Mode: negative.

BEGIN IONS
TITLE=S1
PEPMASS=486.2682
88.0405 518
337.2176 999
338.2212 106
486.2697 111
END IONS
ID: No confident match or formula. CE 27.5.

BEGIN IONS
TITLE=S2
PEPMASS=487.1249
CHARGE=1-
59.0138 120 C2H3O2-
61.9884 422
71.0139 568 C3H3O2-
115.0037 264 C4H3O4-
133.0144 128 C4H5O5-
251.0718 133 C16H11O3-
267.0665 335 C16H11O4-
279.0658 195 C17H11O4-
282.0905 188 C17H14O4-•
323.0549 212
338.0795 252 C19H14O6-•
341.1031 648 C19H17O6- (C5H6O5 lost)
353.1033 999 C20H17O6- (C4H6O5 lost)
371.1143 146 C20H19O7- (C4H4O4 lost)
END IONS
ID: Ion formula C24H23O11-; adduct and structure open. Class: 2-arylbenzofuran flavonoids. CE 27.5.

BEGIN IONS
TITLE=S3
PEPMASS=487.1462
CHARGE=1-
59.0138 45 C2H3O2-
119.0504 927 C8H7O-
145.0296 46 C9H5O2-
163.0403 999 C9H7O3-
325.0930 93 C15H17O8- (C6H10O5 lost)
END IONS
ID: C21H27O13-; most likely C21H28O13 as [M-H]-. No structure assigned. Class: Organooxygen compounds. CE 27.5.

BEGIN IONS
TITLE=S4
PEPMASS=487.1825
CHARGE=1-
59.0139 999 C2H3O2-
71.0139 478 C3H3O2-
73.0295 194 C3H5O2-
85.0296 218 C4H5O2-
89.0245 249 C3H5O3-
101.0246 248 C4H5O3-
113.0246 369 C5H5O3-
119.0355 112 C4H7O4-
119.0504 266 C8H7O-
135.0454 97
179.0351 157
281.1030 130 C14H17O6-
445.1719 492
487.1825 399 precursor
END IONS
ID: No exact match. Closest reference: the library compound, CC(C=CC1(O)C2(C)COC1(C)CC(OC1OC(CO)C(O)C(O)C1O)C2)=CC(=O)O ([M-H]- 443.1923), shifted by +43.9898 (+CO2). Formula C22H32O12, [M-H]-. The formula is firmer than the structure. CE 27.5.

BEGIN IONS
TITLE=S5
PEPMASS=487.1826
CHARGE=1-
59.0138 999 C2H3O2-
71.0139 605 C3H3O2-
73.0295 270 C3H5O2-
85.0296 287 C4H5O2-
89.0246 351 C3H5O3-
101.0245 527 C4H5O3-
113.0247 332 C5H5O3-
119.0350 164 C4H7O4-
131.0351 143 C5H7O4-
161.0457 315 C6H9O5-
179.0348 107 C9H7O4-
179.0563 296 C6H11O6-
221.0668 526 C8H13O7-
445.1713 105 C20H29O11- (C2H2O lost)
END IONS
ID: Ion formula C22H31O12-; adduct and structure open. CE 27.5.

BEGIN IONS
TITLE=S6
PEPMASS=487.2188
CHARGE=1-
59.0138 283 C2H3O2-
68.9982 328 C3HO2-
71.0138 226 C3H3O2-
73.0295 155 C3H5O2-
99.0089 999 C4H3O3-
119.0504 540 C8H7O-
133.0297 211 C8H5O2-
135.0455 242 C8H7O2-
161.0246 591 C9H5O3-
161.0450 157 C6H9O5-
163.0403 361 C9H7O3-
179.0352 204 C9H7O4-
209.1183 146 C12H17O3-
323.0774 414
END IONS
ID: Best ion formula, uncertain: C23H35O11-. CE 27.5.

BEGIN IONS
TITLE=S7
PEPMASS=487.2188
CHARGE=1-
59.0138 85 C2H3O2-
68.9982 360 C3HO2-
71.0139 82 C3H3O2-
73.0295 120 C3H5O2-
85.0296 58 C4H5O2-
89.0244 55 C3H5O3-
99.0089 999 C4H3O3-
101.0246 45 C4H5O3-
113.0245 51 C5H5O3-
161.0455 42 C6H9O5-
189.1291 43 C13H17O-
207.1391 89 C13H19O2-
387.2020 42 C19H31O8- (C4H4O3 lost)
END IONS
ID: C23H35O11-; most likely C23H36O11 as [M-H]-. No structure assigned. CE 27.5.

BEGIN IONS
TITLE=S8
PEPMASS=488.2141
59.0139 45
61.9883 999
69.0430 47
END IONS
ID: Unassigned. CE 27.5.

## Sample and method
Organism listed for the study: Leonurus japonicus
Acquired on: Q Exactive
Dataset: Reference metabolome of Leonurus japonicus, several tissues, redundant spectra removed
